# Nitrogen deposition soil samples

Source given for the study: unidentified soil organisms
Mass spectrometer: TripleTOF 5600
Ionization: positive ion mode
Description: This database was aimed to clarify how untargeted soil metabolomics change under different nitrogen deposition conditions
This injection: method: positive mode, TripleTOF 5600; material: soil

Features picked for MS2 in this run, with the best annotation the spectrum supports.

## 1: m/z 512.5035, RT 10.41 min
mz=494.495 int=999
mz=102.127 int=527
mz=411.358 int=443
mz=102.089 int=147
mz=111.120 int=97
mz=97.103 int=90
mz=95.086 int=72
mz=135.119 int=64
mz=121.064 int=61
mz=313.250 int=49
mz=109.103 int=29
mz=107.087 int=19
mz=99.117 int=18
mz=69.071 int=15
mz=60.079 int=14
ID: Ion formula C32H66NO3+; adduct and structure open. (p = 0.98).
Assigned peaks: 494.495 C32H64NO2+ loss of H2O | 121.064 C8H9O+ | 102.127 C6H16N+ | 95.086 C7H11+

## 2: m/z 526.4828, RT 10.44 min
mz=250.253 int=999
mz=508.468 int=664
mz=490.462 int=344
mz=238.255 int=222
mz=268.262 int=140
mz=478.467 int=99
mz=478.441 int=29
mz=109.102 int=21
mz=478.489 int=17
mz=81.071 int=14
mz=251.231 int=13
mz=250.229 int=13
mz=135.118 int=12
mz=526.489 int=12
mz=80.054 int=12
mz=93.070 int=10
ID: Ion formula C32H64NO4+; adduct and structure open. (p = 1.00).
Assigned peaks: 490.462 C32H60NO2+ loss of 2 H2O | 268.262 C17H34NO+ | 250.253 C17H32N+

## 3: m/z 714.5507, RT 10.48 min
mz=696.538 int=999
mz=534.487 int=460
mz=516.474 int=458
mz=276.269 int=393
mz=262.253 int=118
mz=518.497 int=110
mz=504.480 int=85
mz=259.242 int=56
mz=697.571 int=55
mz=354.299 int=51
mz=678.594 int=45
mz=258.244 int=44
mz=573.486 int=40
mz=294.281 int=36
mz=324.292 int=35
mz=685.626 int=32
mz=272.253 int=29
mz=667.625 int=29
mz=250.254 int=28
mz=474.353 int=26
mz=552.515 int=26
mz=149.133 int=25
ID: Likely formula C40H75NO9 ([M+H]+, ion C40H76NO9+). Class: Sphingolipids. (p = 0.97).
Assigned peaks: 696.538 C40H74NO8+ loss of H2O | 573.486 C37H65O4+ | 534.487 C34H64NO3+ | 504.480 C33H62NO2+ | 354.299 C21H40NO3+ | 276.269 C19H34N+ | 262.253 C18H32N+ | 259.242 C19H31+ | 258.244 C15H32NO2+

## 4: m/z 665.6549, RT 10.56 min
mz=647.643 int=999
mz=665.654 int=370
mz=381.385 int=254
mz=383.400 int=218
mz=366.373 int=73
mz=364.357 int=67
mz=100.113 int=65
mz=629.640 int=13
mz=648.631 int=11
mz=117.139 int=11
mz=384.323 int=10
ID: Ion formula C42H85N2O3+; adduct and structure open. Class: Fatty Acyls. (p = 1.00).
Assigned peaks: 665.654 precursor | 647.643 C42H83N2O2+ loss of H2O | 383.400 C24H51N2O+ | 381.385 C24H49N2O+ | 366.373 C24H48NO+ | 364.357 C24H46NO+ | 100.113 C6H14N+

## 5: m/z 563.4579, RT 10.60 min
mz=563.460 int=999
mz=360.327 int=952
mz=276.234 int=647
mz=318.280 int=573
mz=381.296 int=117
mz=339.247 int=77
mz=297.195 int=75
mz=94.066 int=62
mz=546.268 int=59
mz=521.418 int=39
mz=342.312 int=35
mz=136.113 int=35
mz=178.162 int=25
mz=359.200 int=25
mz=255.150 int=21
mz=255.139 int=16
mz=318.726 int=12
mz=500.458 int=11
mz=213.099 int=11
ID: Likely formula C37H58N2O2 ([M+H]+, ion C37H59N2O2+). Class: Benzene and substituted derivatives. (p = 0.97).
Assigned peaks: 563.460 precursor | 360.327 C24H42NO+ | 318.280 C21H36NO+ | 297.195 C19H25N2O+ | 276.234 C18H30NO+
Chance of each structure for C37H58N2O2 [M+H]+: CCCCCCCCCCCC(=O)N(C(=O)Nc1c(C(C)C)cccc1C(C)C)c1c(C(C)C)cccc1C(C)C (in silico), p=15% | something else, p=85%

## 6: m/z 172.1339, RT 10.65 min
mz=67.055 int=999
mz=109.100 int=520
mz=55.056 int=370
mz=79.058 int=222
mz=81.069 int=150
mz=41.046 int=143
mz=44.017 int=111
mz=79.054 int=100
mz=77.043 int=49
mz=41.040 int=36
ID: Ion formula C9H18NO2+; adduct and structure open. (p = 1.00).
Assigned peaks: 109.100 C8H13+ loss of CH5NO2 | 81.069 C6H9+ loss of C3H9NO2 | 79.054 C6H7+ loss of C3H11NO2 | 67.055 C5H7+

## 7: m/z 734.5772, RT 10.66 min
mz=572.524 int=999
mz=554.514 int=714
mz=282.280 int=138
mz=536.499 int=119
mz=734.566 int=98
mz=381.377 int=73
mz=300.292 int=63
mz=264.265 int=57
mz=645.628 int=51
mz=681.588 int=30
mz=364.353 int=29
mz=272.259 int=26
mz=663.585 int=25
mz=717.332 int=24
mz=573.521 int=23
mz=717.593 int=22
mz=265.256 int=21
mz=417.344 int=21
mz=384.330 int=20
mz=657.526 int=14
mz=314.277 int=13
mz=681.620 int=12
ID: Likely formula C40H79NO10 ([M+H]+, ion C40H80NO10+). Class: Sphingolipids. (p = 0.98).
Assigned peaks: 572.524 C34H70NO5+ | 554.514 C34H68NO4+ | 282.280 C18H36NO+

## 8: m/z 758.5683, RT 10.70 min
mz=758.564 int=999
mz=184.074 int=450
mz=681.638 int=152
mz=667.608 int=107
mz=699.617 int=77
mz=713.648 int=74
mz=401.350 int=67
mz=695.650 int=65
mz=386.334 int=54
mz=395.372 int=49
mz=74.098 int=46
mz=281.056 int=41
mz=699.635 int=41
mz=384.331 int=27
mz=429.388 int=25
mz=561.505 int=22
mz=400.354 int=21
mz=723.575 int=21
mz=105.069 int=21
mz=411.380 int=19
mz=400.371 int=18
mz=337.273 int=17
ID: phosphatidylcholine; PC 34:2; C42H80NO8P; [M+H]+. Only the total of carbons and double bonds is known.
Assigned peaks: 758.564 precursor | 411.380 C26H51O3+ | 281.056 C13H14O5P+ | 184.074 C5H15NO4P+ | 105.069 C8H9+

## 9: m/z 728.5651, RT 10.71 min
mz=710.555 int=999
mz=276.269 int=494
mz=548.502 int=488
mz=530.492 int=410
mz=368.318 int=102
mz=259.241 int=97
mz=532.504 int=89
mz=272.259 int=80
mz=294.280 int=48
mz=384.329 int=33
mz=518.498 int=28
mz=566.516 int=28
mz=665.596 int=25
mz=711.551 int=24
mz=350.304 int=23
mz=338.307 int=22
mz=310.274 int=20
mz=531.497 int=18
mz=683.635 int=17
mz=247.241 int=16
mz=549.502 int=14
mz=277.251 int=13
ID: Likely formula C41H77NO9 ([M+H]+, ion C41H78NO9+). Class: Sphingolipids. (p = 0.95).
Assigned peaks: 710.555 C41H76NO8+ loss of H2O | 548.502 C35H66NO3+ | 530.492 C35H64NO2+ | 368.318 C22H42NO3+ | 294.280 C19H36NO+ | 276.269 C19H34N+ | 272.259 C16H34NO2+ | 259.241 C19H31+

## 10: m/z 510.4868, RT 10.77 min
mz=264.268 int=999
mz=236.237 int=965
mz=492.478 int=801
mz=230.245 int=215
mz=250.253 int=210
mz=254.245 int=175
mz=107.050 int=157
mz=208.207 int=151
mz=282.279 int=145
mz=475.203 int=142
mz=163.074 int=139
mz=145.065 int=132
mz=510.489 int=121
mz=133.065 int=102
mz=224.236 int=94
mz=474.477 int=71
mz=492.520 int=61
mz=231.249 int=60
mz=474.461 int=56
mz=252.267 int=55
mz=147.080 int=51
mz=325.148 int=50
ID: [M+H]+ of Cer 32:1;O2, C32H63NO3 (rule-based lipid annotation). Only the total of carbons and double bonds is known.
Assigned peaks: 510.489 precursor | 492.478 C32H62NO2+ loss of H2O | 282.279 C18H36NO+ | 264.268 C18H34N+ | 252.267 C17H34N+ | 250.253 C17H32N+ | 236.237 C16H30N+ | 224.236 C15H30N+ | 208.207 C14H26N+ | 147.080 C10H11O+ | 133.065 C9H9O+

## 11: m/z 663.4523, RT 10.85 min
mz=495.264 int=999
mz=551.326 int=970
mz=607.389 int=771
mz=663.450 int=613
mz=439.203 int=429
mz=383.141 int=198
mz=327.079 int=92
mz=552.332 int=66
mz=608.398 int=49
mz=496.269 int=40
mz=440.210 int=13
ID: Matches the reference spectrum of Tris(2,4-di-tert-butylphenyl)phosphate. Formula C42H63O4P, ion [M+H]+, structure CC(C)(C)c1ccc(OP(=O)(Oc2ccc(C(C)(C)C)cc2C(C)(C)C)Oc2ccc(C(C)(C)C)cc2C(C)(C)C)c(C(C)(C)C)c1. No standard was run, so an isomer is possible. (Organic acids and derivatives / Organic phosphoric acids and derivatives).
Assigned peaks: 663.450 precursor | 607.389 C38H56O4P+ loss of C4H8 | 551.326 C34H48O4P+ | 495.264 C30H40O4P+ | 439.203 C26H32O4P+ | 383.141 C22H24O4P+

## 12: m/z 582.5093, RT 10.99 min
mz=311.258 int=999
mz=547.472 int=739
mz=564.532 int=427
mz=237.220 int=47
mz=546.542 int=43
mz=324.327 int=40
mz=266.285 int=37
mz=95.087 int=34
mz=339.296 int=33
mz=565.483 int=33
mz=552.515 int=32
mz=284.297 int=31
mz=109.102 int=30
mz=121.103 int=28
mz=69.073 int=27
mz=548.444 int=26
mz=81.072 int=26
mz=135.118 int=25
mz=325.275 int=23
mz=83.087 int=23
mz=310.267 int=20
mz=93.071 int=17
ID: Head-group and chain ions give diacylglycerol: DG 16:1_16:1, C35H64O5, [M+NH4]+.
Assigned peaks: 547.472 C35H63O4+ loss of H2O + NH3 | 311.258 C19H35O3+ | 237.220 C16H29O+

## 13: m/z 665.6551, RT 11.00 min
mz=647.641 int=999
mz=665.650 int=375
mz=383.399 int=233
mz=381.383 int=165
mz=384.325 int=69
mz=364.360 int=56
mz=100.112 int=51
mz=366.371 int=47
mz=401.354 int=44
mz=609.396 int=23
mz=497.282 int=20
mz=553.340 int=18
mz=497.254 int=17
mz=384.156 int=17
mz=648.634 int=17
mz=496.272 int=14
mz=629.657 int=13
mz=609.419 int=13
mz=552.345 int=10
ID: Likely formula C42H84N2O3 ([M+H]+, ion C42H85N2O3+). Class: Fatty Acyls. (p = 0.99).
Assigned peaks: 665.650 precursor | 647.641 C42H83N2O2+ loss of H2O | 383.399 C24H51N2O+ | 381.383 C24H49N2O+ | 366.371 C24H48NO+ | 100.112 C6H14N+
Chance of each structure for C42H84N2O3 [M+H]+: CCCCCCCCCCCCCCCCCC(=O)NCCCCCCNC(=O)CCCCCCCCCCC(O)CCCCCC (in silico), p=16% | CCCCCCCCCCCCCCCCCC(=O)NCCCCCCNC(=O)CC(O)CCCCCCCCCCCCCCC (in silico), p=4% | something else, p=80%

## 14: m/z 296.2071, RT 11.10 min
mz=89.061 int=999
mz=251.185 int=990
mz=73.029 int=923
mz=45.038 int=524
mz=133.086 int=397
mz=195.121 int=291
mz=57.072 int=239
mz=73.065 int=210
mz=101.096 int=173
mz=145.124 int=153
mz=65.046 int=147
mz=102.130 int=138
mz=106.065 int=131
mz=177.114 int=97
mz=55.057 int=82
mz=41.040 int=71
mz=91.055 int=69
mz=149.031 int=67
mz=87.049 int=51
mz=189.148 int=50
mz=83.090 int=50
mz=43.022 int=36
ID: Likely formula C13H26O6 ([M+NH4]+, ion C13H30NO6+). (p = 0.91).
Assigned peaks: 251.185 C12H27O5+ loss of CH3NO | 195.121 C8H19O5+ | 189.148 C10H21O3+ | 133.086 C6H13O3+ | 101.096 C6H13O+ | 89.061 C4H9O2+ | 73.065 C4H9O+ | 73.029 C3H5O2+
Chance of each structure for C13H26O6 [M+NH4]+: CCCCOCCOCCOCCOCCOC=O (in silico), p=22% | something else, p=78%

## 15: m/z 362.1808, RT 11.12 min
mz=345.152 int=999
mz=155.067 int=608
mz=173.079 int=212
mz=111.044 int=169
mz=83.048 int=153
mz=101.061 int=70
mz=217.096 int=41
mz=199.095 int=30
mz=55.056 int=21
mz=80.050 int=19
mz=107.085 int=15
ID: Likely formula C16H24O8 ([M+NH4]+, ion C16H28NO8+). Class: Carboxylic acids and derivatives. (p = 0.98).
Assigned peaks: 345.152 C16H25O8+ loss of NH3 | 111.044 C6H7O2+ | 101.061 C5H9O2+ | 83.048 C5H7O+
Chance of each structure for C16H24O8 [M+NH4]+: 1,4,11,14-tetraoxacycloicosane-5,10,15,20-tetrone, O=C1CCCCC(=O)OCCOC(=O)CCCCC(=O)OCCO1, p=33% | 1,6,11,16-tetraoxacycloicosane-2,5,12,15-tetrone, O=C1CCC(=O)OCCCCOC(=O)CCC(=O)OCCCCO1, p=3% | something else, p=64%

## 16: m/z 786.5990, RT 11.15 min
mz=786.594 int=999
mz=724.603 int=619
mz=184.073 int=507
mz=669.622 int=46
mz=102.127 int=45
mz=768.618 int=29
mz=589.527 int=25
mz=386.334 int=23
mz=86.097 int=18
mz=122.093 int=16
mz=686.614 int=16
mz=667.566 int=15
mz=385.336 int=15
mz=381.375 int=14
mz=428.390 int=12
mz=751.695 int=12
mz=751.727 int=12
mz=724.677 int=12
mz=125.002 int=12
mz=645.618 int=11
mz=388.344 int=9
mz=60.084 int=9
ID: Lipid: PC 36:2 (C44H84NO8P, [M+H]+).
Assigned peaks: 786.594 precursor | 184.073 C5H15NO4P+ | 102.127 C6H16N+

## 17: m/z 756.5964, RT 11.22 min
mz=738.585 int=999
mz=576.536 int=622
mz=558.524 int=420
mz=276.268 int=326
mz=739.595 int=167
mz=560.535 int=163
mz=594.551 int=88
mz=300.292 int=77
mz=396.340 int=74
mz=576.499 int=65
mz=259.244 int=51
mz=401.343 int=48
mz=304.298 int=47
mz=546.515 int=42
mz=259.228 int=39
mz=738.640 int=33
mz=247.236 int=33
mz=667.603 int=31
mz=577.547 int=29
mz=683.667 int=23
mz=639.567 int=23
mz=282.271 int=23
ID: Likely formula C43H81NO9 ([M+H]+, ion C43H82NO9+). Class: Sphingolipids. (p = 0.97).
Assigned peaks: 739.595 C43H81NO8+• | 738.585 C43H80NO8+ loss of H2O | 576.536 C37H70NO3+ | 576.499 C36H66NO4+ | 560.535 C41H68+• | 558.524 C37H68NO2+ | 401.343 C27H45O2+ | 304.298 C21H38N+ | 276.268 C19H34N+

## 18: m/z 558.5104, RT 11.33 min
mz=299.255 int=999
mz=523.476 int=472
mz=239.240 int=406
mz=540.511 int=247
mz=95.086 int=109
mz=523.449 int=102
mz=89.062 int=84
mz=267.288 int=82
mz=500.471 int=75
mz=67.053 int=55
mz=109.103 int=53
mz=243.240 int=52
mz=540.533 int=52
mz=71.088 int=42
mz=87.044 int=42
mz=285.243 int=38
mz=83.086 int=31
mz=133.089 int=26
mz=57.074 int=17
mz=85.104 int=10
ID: Level 3: DG 15:0_15:0 | C33H64O5 | [M+NH4]+.
Assigned peaks: 95.086 C7H11+ | 87.044 C4H7O2+

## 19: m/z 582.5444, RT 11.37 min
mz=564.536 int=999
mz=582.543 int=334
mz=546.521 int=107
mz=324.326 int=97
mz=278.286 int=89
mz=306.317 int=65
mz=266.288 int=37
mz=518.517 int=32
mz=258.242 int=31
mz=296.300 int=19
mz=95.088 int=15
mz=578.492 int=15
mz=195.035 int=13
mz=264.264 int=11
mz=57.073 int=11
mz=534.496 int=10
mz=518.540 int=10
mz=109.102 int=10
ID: Likely formula C36H71NO4 ([M+H]+, ion C36H72NO4+). (p = 0.97).
Assigned peaks: 582.543 precursor | 564.536 C36H70NO3+ loss of H2O | 546.521 C36H68NO2+ loss of 2 H2O | 324.326 C21H42NO+ | 306.317 C21H40N+

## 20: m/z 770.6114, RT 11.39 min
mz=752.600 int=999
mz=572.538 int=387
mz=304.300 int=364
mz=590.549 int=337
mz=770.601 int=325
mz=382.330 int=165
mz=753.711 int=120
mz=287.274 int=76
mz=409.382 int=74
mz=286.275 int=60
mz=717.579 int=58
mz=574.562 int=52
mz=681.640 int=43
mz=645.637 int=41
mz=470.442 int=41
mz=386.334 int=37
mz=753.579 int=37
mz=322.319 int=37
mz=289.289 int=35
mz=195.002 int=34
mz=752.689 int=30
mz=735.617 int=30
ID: Likely formula C44H83NO9 ([M+H]+, ion C44H84NO9+). Class: Sphingolipids. (p = 0.95).
Assigned peaks: 752.600 C44H82NO8+ loss of H2O | 590.549 C38H72NO3+ | 572.538 C38H70NO2+ | 409.382 C30H49+ | 382.330 C23H44NO3+ | 304.300 C21H38N+ | 287.274 C21H35+ | 286.275 C17H36NO2+

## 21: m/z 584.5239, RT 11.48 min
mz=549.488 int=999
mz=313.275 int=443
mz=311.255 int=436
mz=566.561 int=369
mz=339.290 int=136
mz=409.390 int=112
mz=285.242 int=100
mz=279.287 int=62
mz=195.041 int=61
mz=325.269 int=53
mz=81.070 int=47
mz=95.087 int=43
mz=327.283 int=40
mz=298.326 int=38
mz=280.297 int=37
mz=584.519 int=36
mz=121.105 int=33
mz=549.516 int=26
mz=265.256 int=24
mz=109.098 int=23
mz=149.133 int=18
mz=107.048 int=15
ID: Lipid: DG 16:0_16:1 (C35H66O5, [M+NH4]+). Double-bond positions are not determined.
Assigned peaks: 584.519 precursor | 549.488 C35H65O4+ loss of H2O + NH3 | 339.290 C21H39O3+ | 313.275 C19H37O3+ | 285.242 C17H33O3+ | 81.070 C6H9+

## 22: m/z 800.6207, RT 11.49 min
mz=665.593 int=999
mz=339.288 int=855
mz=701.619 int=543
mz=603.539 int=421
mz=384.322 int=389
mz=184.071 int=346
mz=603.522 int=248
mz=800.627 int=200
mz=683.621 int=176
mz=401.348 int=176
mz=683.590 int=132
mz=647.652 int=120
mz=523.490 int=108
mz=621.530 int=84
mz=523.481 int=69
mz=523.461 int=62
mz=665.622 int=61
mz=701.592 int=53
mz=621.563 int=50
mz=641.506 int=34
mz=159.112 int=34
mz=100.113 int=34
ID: Level 4: C45H86NO10+.
Assigned peaks: 800.627 precursor | 701.592 C41H81O8+ loss of C4H5NO2 | 683.621 C42H83O6+ | 621.563 C43H73O2+ | 621.530 C35H73O8+ | 339.288 C21H39O3+

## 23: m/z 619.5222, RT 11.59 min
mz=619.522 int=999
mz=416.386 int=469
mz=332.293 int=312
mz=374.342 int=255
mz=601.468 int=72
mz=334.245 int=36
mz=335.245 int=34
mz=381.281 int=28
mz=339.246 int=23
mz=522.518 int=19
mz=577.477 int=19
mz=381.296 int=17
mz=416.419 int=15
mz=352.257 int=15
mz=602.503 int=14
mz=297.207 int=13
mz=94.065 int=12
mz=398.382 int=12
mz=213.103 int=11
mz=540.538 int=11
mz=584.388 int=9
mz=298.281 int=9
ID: Likely formula C41H66N2O2 ([M+H]+, ion C41H67N2O2+). Class: Benzene and substituted derivatives. (p = 0.92).
Assigned peaks: 619.522 precursor | 416.386 C28H50NO+ | 381.281 C26H37O2+ | 374.342 C25H44NO+ | 332.293 C22H38NO+
Chance of each structure for C41H66N2O2 [M+H]+: CCCCCCCCCCCCCCCC(=O)N(C(=O)Nc1c(C(C)C)cccc1C(C)C)c1c(C(C)C)cccc1C(C)C (in silico), p=16% | something else, p=84%

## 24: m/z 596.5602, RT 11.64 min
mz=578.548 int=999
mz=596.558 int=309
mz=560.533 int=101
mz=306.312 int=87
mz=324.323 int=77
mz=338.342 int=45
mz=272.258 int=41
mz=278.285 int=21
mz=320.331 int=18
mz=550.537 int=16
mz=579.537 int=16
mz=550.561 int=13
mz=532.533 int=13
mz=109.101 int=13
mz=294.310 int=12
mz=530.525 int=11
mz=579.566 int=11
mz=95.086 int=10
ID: [M+H]+ of Cer 37:1;O3, C37H73NO4. (p = 0.94).
Assigned peaks: 596.558 precursor | 578.548 C37H72NO3+ loss of H2O | 338.342 C22H44NO+ | 272.258 C16H34NO2+

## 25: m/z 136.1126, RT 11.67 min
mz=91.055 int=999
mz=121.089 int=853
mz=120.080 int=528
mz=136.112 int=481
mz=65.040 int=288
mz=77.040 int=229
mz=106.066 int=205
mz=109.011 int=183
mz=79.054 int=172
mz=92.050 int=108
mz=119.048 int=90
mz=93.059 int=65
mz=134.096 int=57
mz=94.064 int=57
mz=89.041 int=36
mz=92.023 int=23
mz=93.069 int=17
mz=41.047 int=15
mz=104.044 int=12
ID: Ion formula C9H14N+; adduct and structure open. (p = 1.00).
Assigned peaks: 136.112 precursor | 121.089 C8H11N+• | 120.080 C8H10N+ loss of CH4 | 106.066 C7H8N+ loss of C2H6 | 92.050 C6H6N+ loss of C3H8 | 91.055 C7H7+ loss of C2H7N | 79.054 C6H7+ loss of C3H7N | 77.040 C6H5+ loss of C3H9N
